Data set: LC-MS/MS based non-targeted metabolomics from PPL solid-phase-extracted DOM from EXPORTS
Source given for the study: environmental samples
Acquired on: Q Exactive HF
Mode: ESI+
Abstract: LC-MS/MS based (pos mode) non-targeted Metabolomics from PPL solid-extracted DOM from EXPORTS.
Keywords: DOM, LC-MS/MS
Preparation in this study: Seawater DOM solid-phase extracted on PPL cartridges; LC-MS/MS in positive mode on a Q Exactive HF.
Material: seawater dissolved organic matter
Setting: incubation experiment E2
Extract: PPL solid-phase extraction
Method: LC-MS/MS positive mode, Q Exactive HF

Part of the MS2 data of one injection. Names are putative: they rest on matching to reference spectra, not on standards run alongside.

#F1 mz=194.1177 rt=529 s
58.0658 [11] (C3H8N+)
118.9518 [3]
135.0442 [41] (C8H7O2+ (loss of C3H9N))
138.0912 [3] (C8H12NO+ (loss of C3H4O))
141.9707 [5]
151.0628 [11] (C8H9NO2+•)
166.0861 [29] (C9H12NO2+ (loss of C2H4))
170.9724 [5]
179.0945 [18] (C10H13NO2+•)
194.1177 [100] (C11H16NO2+ (precursor))
Composition C11H16NO2+; not identified further.
Chance of each structure: 23% Ethyl 4-(dimethylamino)benzoate, CCOC(=O)c1ccc(N(C)C)cc1 as [M+H]+ | 7% 2-ethoxy-4-[1-hydroxy-2-(methylamino)ethyl]phenol, CCOc1cc(C(O)CNC)ccc1O as [M+H-H2O]+ | 70% other

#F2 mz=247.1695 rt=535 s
119.0856 [17] (C9H11+)
124.0874 [30]
131.0855 [22] (C10H11+)
133.1011 [18] (C10H13+)
145.1013 [100] (C11H13+)
159.1172 [81] (C12H15+ (loss of C4H8O2))
191.1063 [43]
201.1638 [60] (C15H21+ (loss of CH2O2))
205.1218 [31]
247.1690 [76] (C16H23O2+ (precursor))
Composition C16H23O2+; not identified further.

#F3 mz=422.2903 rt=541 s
57.0705 [11] (C4H9+)
59.9096 [4]
74.0971 [100] (C4H12N+)
178.9194 [4]
198.8569 [4]
Composition C24H40NO5+; not identified further.

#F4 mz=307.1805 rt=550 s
181.0649 [100] (C13H9O+)
198.0915 [21] (C13H12NO+)
222.0540 [3]
223.1454 [3]
238.1234 [4]
270.2978 [2]
307.1822 [13] (C20H23N2O+ (precursor))
Composition C20H23N2O+; not identified further.

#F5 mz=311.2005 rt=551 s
93.0702 [18] (C7H9+)
145.1013 [62] (C11H13+)
159.1169 [90] (C12H15+)
183.1168 [25] (C14H15+)
195.1171 [28] (C15H15+)
209.1328 [72] (C16H17+)
223.1481 [56] (C17H19+ (loss of C4H8O2))
237.1276 [82] (C17H17O+ (loss of C4H10O))
265.1949 [83]
311.2000 [100] (C21H27O2+ (precursor))
Composition C21H27O2+; not identified further.

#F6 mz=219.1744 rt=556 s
119.0857 [8] (C9H11+)
131.0855 [10] (C10H11+ (loss of C5H12O))
133.1014 [8] (C10H13+ (loss of C5H10O))
159.1163 [5] (C12H15+ (loss of C3H8O))
173.1328 [14] (C13H17+ (loss of C2H6O))
175.1479 [6] (C13H19+ (loss of C2H4O))
177.0911 [5]
201.1279 [7]
203.1432 [25] (C14H19O+ (loss of CH4))
219.1743 [100] (C15H23O+ (precursor))
Composition C15H23O+; not identified further.
Chance of each structure for C15H24O2 [M+H-H2O]+: 44% 3,5-Di-tert-butyl-4-hydroxybenzyl alcohol, CC(C)(C)c1cc(CO)cc(C(C)(C)C)c1O | 12% 2,5-Di-tert-butyl-4-methoxyphenol, COc1cc(C(C)(C)C)c(O)cc1C(C)(C)C | 7% 2,6-di-tert-butyl-4-methoxyphenol, COc1cc(C(C)(C)C)c(O)c(C(C)(C)C)c1 | 37% other

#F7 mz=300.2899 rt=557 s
57.0706 [13] (C4H9+)
58.0659 [34] (C3H8N+)
71.0862 [12] (C5H11+)
78.0305 [2]
85.1016 [4] (C6H13+)
104.0711 [37] (C4H10NO2+)
198.7638 [2]
282.7194 [2]
300.2902 [100] (C18H38NO2+ (precursor))
Composition C18H38NO2+; not identified further.
Chance of each structure: 6% laurcetium, CCCCCCCCCCCC[N+](C)(C)CC(=O)OCC as [M]+ | 4% carboxymethyl-dimethyl-tetradecylazanium, CCCCCCCCCCCCCC[N+](C)(C)CC(=O)O as [M+H]+ | 90% other

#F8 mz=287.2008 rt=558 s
107.0858 [13] (C8H11+)
157.1012 [18] (C12H13+)
165.1277 [16] (C11H17O+)
171.1172 [16] (C13H15+)
185.1322 [13] (C14H17+)
199.1114 [13]
222.0307 [15]
227.1795 [14] (C17H23+ (loss of C2H4O2))
255.1744 [28] (C18H23O+ (loss of CH4O))
287.2003 [100] (C19H27O2+ (precursor))
Composition C19H27O2+; not identified further.

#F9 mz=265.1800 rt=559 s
57.0706 [100] (C4H9+)
81.0704 [7] (C6H9+)
95.0860 [9] (C7H11+)
135.0448 [6] (C8H7O2+)
163.1124 [7] (C11H15O+)
209.1168 [11]
217.9903 [10]
218.0164 [16]
219.1742 [14] (C15H23O+ (loss of CH2O2))
265.1811 [58] (C16H25O3+ (precursor))
Ion C16H25O3+, likely [M+H]+ of C16H24O3; structure open.
Chance of each structure for C16H24O3 [M+H]+: 16% 2-(3,5-ditert-butyl-4-hydroxyphenyl)acetic acid, CC(C)(C)c1cc(CC(=O)O)cc(C(C)(C)C)c1O | 3% 1-(3,5-ditert-butyl-4-hydroxyphenyl)-2-hydroxyethanone, CC(C)(C)c1cc(C(=O)CO)cc(C(C)(C)C)c1O (in silico) | 81% other

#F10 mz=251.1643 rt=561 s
57.0706 [88] (C4H9+)
95.0494 [2] (C6H7O+)
98.9846 [3]
139.0391 [19] (C7H7O3+)
195.1017 [100] (C11H15O3+ (loss of C4H8))
204.9281 [7]
222.9391 [3]
227.9447 [3]
233.1549 [3] (C15H21O2+ (loss of H2O))
251.1643 [70] (C15H23O3+ (precursor))
[M+H]+, C15H22O3, CC(C)(C)c1cc(C(=O)O)cc(C(C)(C)C)c1O, 3,5-Di-Tert-Butyl-4-Hydroxybenzoic Acid [level 2]

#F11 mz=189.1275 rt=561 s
119.0856 [8] (C9H11+ (loss of C4H6O))
133.1015 [8] (C10H13+ (loss of C3H4O))
143.0859 [7] (C11H11+ (loss of C2H6O))
145.1014 [12] (C11H13+ (loss of C2H4O))
147.1171 [11] (C11H15+ (loss of C2H2O))
156.0936 [32] (C12H12+•)
159.1166 [14] (C12H15+ (loss of CH2O))
171.1169 [71] (C13H15+ (loss of H2O))
174.1040 [6]
189.1274 [100] (C13H17O+ (precursor))
Composition C13H17O+; not identified further.

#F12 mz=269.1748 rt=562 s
57.0706 [13] (C4H9+)
95.0859 [9] (C7H11+)
109.1016 [28] (C8H13+)
135.0805 [15] (C9H11O+)
137.0962 [12] (C9H13O+)
139.0754 [17] (C8H11O2+)
149.1326 [17] (C11H17+)
151.1482 [18] (C11H19+)
167.1431 [12] (C11H19O+)
195.1381 [100] (C12H19O2+ (loss of C3H6O2))
Ion C15H25O4+, likely [M+H]+ of C15H24O4; structure open.

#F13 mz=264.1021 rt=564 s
84.8782 [1]
109.1016 [1]
204.0806 [2] (C15H10N+ (loss of C2H4O2))
221.0639 [2]
232.0764 [2] (C16H10NO+ (loss of CH4O))
233.0838 [27] (C16H11NO+•)
234.0915 [11] (C16H12NO+ (loss of CH2O))
264.1021 [100] (C17H14NO2+ (precursor))
Composition C17H14NO2+; not identified further.

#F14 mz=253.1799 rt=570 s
57.0706 [38] (C4H9+)
95.0497 [6] (C6H7O+)
97.0289 [18] (C5H5O2+)
99.0444 [6] (C5H7O2+)
105.0338 [13] (C7H5O+)
123.0443 [12] (C7H7O2+)
141.0548 [74] (C7H9O3+)
151.1118 [7] (C10H15O+)
179.1068 [26] (C11H15O2+ (loss of C4H10O))
197.1174 [100] (C11H17O3+ (loss of C4H8))
Ion C15H25O3+, likely [M+H]+ of C15H24O3; structure open.
Chance of each structure for C15H24O3 [M+H]+: 9% 5,7-ditert-butyl-8-oxabicyclo[3.2.1]octane-3,6-dione, CC(C)(C)C1C(=O)C2(C(C)(C)C)CC(=O)CC1O2 | 4% CC(C)(C)CC(=O)C=CC=CC(=O)OC(C)(C)C (in silico) | 87% other

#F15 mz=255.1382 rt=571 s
91.0548 [20] (C7H7+)
105.0339 [100] (C7H5O+)
115.0546 [19] (C9H7+)
159.0807 [19] (C11H11O+ (loss of C6H8O))
194.1092 [20] (C15H14+•)
209.1327 [36] (C16H17+ (loss of CH2O2))
222.1041 [39] (C16H14O+•)
227.1430 [12] (C16H19O+ (loss of CO))
237.1273 [24] (C17H17O+ (loss of H2O))
255.1381 [15] (C17H19O2+ (precursor))
Composition C17H19O2+; not identified further.

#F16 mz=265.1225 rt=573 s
57.0707 [4] (C4H9+)
95.0860 [5] (C7H11+)
191.1071 [13]
209.0604 [19] (C14H9O2+ (loss of C4H8))
219.0809 [5] (C16H11O+ (loss of C2H6O))
223.7546 [3]
237.0912 [45] (C16H13O2+ (loss of C2H4))
247.1117 [3] (C18H15O+ (loss of H2O))
249.0912 [5] (C17H13O2+ (loss of CH4))
265.1227 [100] (C18H17O2+ (precursor))
Composition C18H17O2+; not identified further.

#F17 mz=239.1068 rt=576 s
69.0704 [13] (C5H9+)
161.0598 [100] (C10H9O2+ (loss of C6H6))
167.0853 [9] (C13H11+ (loss of C3H4O2))
169.1008 [9] (C13H13+ (loss of C3H2O2))
197.0965 [24] (C14H13O+ (loss of C2H2O))
206.1091 [11]
210.0675 [14] (C14H10O2+•)
221.0969 [18] (C16H13O+ (loss of H2O))
224.1195 [19]
239.1072 [58] (C16H15O2+ (precursor))
Composition C16H15O2+; not identified further.

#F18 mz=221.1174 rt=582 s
57.0706 [65] (C4H9+)
73.0476 [9]
91.0583 [8]
95.0859 [7] (C7H11+)
133.1013 [8] (C10H13+ (loss of C3H4O3))
147.0442 [100] (C9H7O2+ (loss of C4H10O))
165.0547 [38] (C9H9O3+ (loss of C4H8))
165.0905 [8]
175.1478 [7]
203.1065 [16] (C13H15O2+ (loss of H2O))
Ion C13H17O3+, likely [M+H]+ of C13H16O3; structure open. Likely class: Cinnamic acids and derivatives.
Chance of each structure for C13H16O3 [M+H]+: 47% 3-(3-tert-butyl-4-hydroxyphenyl)prop-2-enoic acid, CC(C)(C)c1cc(C=CC(=O)O)ccc1O | 6% 3-(4-butoxyphenyl)prop-2-enoic acid, CCCCOc1ccc(C=CC(=O)O)cc1 | 5% 3-(5-tert-butyl-2-hydroxyphenyl)prop-2-enoic acid, CC(C)(C)c1ccc(O)c(C=CC(=O)O)c1 | 4% 3-[4-(2-methylpropoxy)phenyl]prop-2-enoic acid, CC(C)COc1ccc(C=CC(=O)O)cc1 | 38% other

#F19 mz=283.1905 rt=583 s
57.0706 [14] (C4H9+)
109.1016 [26] (C8H13+)
135.0806 [13] (C9H11O+)
137.0962 [10] (C9H13O+)
139.0754 [16] (C8H11O2+)
149.1326 [18] (C11H17+)
151.1483 [18] (C11H19+)
167.1431 [14] (C11H19O+)
191.1431 [8] (C13H19O+ (loss of C3H8O3))
195.1381 [100] (C12H19O2+ (loss of C4H8O2))
Ion C16H27O4+, likely [M+H]+ of C16H26O4; structure open.

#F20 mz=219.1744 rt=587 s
93.0701 [9] (C7H9+)
107.0858 [9] (C8H11+)
121.1011 [10] (C9H13+ (loss of C6H10O))
135.0803 [11] (C9H11O+ (loss of C6H12))
163.1118 [13] (C11H15O+ (loss of C4H8))
173.1320 [8]
177.1275 [8] (C12H17O+ (loss of C3H6))
201.1282 [8]
203.1428 [12] (C14H19O+ (loss of CH4))
219.1743 [100] (C15H23O+ (precursor))
Composition C15H23O+; not identified further.

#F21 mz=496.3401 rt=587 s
57.0705 [13] (C4H9+)
74.0970 [100] (C4H12N+)
86.0969 [21] (C5H12N+)
104.1073 [70] (C5H14NO+)
117.9961 [5]
125.0006 [7] (C2H6O4P+)
152.1014 [6]
184.0736 [84] (C5H15NO4P+)
303.3167 [6]
313.2719 [7]
Fragments are those of a lysophosphatidylcholine. Mass fits LPC 16:0, C24H50NO7P, as [M+H]+.

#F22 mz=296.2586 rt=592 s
57.0706 [100] (C4H9+)
67.0549 [27] (C5H7+)
81.0704 [20] (C6H9+)
95.0860 [21] (C7H11+)
109.1016 [26] (C8H13+)
127.1120 [66] (C8H15O+)
135.1170 [22] (C10H15+)
153.1275 [10] (C10H17O+)
169.1224 [26] (C10H17O2+)
279.2316 [19]
Composition C18H34NO2+; not identified further.

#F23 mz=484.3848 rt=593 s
57.0707 [21] (C4H9+)
71.0863 [17] (C5H11+)
74.0972 [45]
85.1019 [15] (C6H13+)
89.0602 [100] (C4H9O2+)
99.1178 [6] (C7H15+)
133.0859 [36] (C6H13O3+)
177.1119 [9] (C8H17O4+)
303.3120 [9]
303.3468 [9]
Composition C24H54NO8+; not identified further. Likely class: Organooxygen compounds.

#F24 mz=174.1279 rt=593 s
118.0655 [17] (C8H8N+ (loss of C4H8))
125.0735 [4]
132.0809 [24] (C9H10N+ (loss of C3H6))
133.9306 [8]
134.0966 [8] (C9H12N+ (loss of C3H4))
145.0887 [4]
146.0965 [55] (C10H12N+ (loss of C2H4))
151.9407 [15]
159.1045 [7] (C11H13N+•)
174.1278 [100] (C12H16N+ (precursor))
Composition C12H16N+; not identified further.

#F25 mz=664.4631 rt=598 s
57.0706 [57] (C4H9+)
87.0446 [23] (C4H7O2+)
89.0602 [100] (C4H9O2+)
121.0651 [19] (C8H9O+)
133.0860 [54] (C6H13O3+)
147.0806 [11] (C10H11O+)
165.0914 [12] (C10H13O2+)
177.1125 [12] (C8H17O4+)
233.1901 [26] (C16H25O+)
277.2161 [29]
Ion C34H66NO11+, likely [M+NH4]+ of C34H62O11; structure open.
Chance of each structure for C34H62O11 [M+NH4]+: 48% Oxtoxynol-10, CC(C)(C)CC(C)(C)c1ccc(OCCOCCOCCOCCOCCOCCOCCOCCOCCOCCO)cc1 | 10% CCCCCCCCc1ccc(OCCOCCOCCOCCOCCOCCOCCOCCOCCOCCO)cc1 | 42% other

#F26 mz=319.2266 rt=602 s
95.0860 [10] (C7H11+)
109.1016 [15] (C8H13+)
147.1170 [13] (C11H15+)
149.0962 [15] (C10H13O+)
165.1277 [24] (C11H17O+)
191.1432 [19] (C13H19O+)
217.1587 [13] (C15H21O+)
255.2109 [39] (C19H27+ (loss of CH2O2 + H2O))
273.2213 [21] (C19H29O+ (loss of CH2O2))
319.2268 [100] (C20H31O3+ (precursor))
Ion C20H31O3+, likely [M+H]+ of C20H30O3; structure open.

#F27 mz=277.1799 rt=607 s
57.0706 [24] (C4H9+)
69.0705 [9] (C5H9+)
81.0703 [11] (C6H9+)
95.0860 [13] (C7H11+)
105.0703 [10] (C8H9+)
107.0860 [11] (C8H11+)
109.1018 [10] (C8H13+)
179.1062 [15] (C11H15O2+ (loss of C6H10O))
235.1693 [100] (C15H23O2+ (loss of C2H2O))
277.1797 [50] (C17H25O3+ (precursor))
Composition C17H25O3+; not identified further.

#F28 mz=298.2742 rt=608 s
57.0706 [100] (C4H9+)
67.0548 [36] (C5H7+)
69.0706 [48] (C5H9+)
71.0861 [92] (C5H11+)
81.0703 [68] (C6H9+)
83.0862 [63] (C6H11+)
95.0862 [45] (C7H11+)
97.1017 [45] (C7H13+)
109.1014 [36] (C8H13+)
141.1274 [75] (C9H17O+)
Composition C18H36NO2+; not identified further.

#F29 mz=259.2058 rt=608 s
80.9486 [26]
101.0605 [28]
121.1016 [26] (C9H13+)
129.0548 [28]
157.1013 [27] (C12H13+)
163.1118 [66] (C11H15O+ (loss of C7H12))
171.1170 [30] (C13H15+ (loss of C5H12O))
199.1490 [44] (C15H19+ (loss of C3H8O))
241.1947 [54]
259.2061 [100] (C18H27O+ (precursor))
Composition C18H27O+; not identified further.

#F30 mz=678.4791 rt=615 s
57.0704 [20] (C4H9+)
71.0862 [42] (C5H11+)
74.0970 [51]
87.0444 [14] (C4H7O2+)
89.0602 [100] (C4H9O2+)
121.0646 [18] (C8H9O+)
133.0859 [45] (C6H13O3+)
220.2165 [17]
247.2052 [17]
291.2314 [16]
Composition C35H68NO11+; not identified further. Likely class: Phenol ethers.

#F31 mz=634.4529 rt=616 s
57.0707 [28] (C4H9+)
71.0862 [40] (C5H11+)
74.0970 [26]
85.1016 [26] (C6H13+)
87.0442 [12] (C4H7O2+)
89.0602 [100] (C4H9O2+)
121.0648 [17] (C8H9O+)
133.0863 [44] (C6H13O3+)
247.2048 [20]
291.2318 [21]
Composition C33H64NO10+; not identified further.

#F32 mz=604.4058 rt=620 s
57.0706 [43] (C4H9+)
59.0499 [32] (C3H7O+)
74.0970 [38]
80.9482 [13]
87.0446 [12] (C4H7O2+)
117.0549 [100] (C5H9O3+)
121.0647 [14] (C8H9O+)
161.0804 [9]
233.1900 [12] (C16H25O+)
277.2158 [16]
Composition C31H58NO10+; not identified further.

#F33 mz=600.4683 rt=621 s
57.0706 [4] (C4H9+)
71.0860 [4]
74.0970 [10]
80.9486 [3]
87.0446 [5] (C4H7O2+)
89.0602 [100] (C4H9O2+)
133.0860 [44] (C6H13O3+)
177.1117 [11]
218.0690 [7]
218.0945 [5]
Composition C30H66NO10+; not identified further.

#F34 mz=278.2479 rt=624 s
67.0549 [67] (C5H7+)
81.0705 [100] (C6H9+)
93.0704 [29] (C7H9+)
95.0861 [93] (C7H11+)
107.0857 [28] (C8H11+)
109.1016 [45] (C8H13+)
121.1015 [27] (C9H13+)
123.1173 [25] (C9H15+)
149.1329 [23] (C11H17+)
261.2215 [39] (C18H29O+ (loss of NH3))
Composition C18H32NO+; not identified further.

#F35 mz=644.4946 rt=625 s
57.0705 [24] (C4H9+)
71.0860 [21] (C5H11+)
73.0653 [8] (C4H9O+)
74.0972 [26]
85.1015 [16] (C6H13+)
87.0442 [10] (C4H7O2+)
89.0603 [100] (C4H9O2+)
133.0864 [36] (C6H13O3+)
177.1115 [8]
303.3456 [6]
Composition C32H70NO11+; not identified further.

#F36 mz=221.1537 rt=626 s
57.0706 [43] (C4H9+)
83.0861 [43] (C6H11+)
109.1016 [50] (C8H13+)
111.0807 [100] (C7H11O+)
121.0651 [69] (C8H9O+)
137.0961 [45] (C9H13O+ (loss of C5H8O))
153.0911 [44] (C9H13O2+ (loss of C5H8))
175.1483 [49] (C13H19+ (loss of CH2O2))
193.1588 [65] (C13H21O+ (loss of CO))
221.1537 [73] (C14H21O2+ (precursor))
Composition C14H21O2+; not identified further.

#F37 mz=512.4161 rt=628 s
57.0706 [30] (C4H9+)
71.0862 [28] (C5H11+)
73.0655 [7] (C4H9O+)
74.0971 [8]
85.1018 [19] (C6H13+)
87.0447 [4] (C4H7O2+)
89.0603 [100] (C4H9O2+)
99.1173 [4]
133.0861 [35] (C6H13O3+)
177.1122 [8] (C8H17O4+)
Composition C26H58NO8+; not identified further.

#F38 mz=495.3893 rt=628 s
57.0706 [38] (C4H9+)
71.0862 [25] (C5H11+)
73.0652 [7] (C4H9O+)
74.0971 [72]
75.1002 [11]
85.1019 [20] (C6H13+)
87.0447 [4]
89.0602 [100] (C4H9O2+)
99.1170 [5] (C7H15+)
133.0862 [23] (C6H13O3+)
Ion C26H55O8+, likely [M+H]+ of C26H54O8; structure open.
Chance of each structure for C26H54O8 [M+H]+: 48% Dodecylheptaglycol, CCCCCCCCCCCCOCCOCCOCCOCCOCCOCCOCCO | 52% other
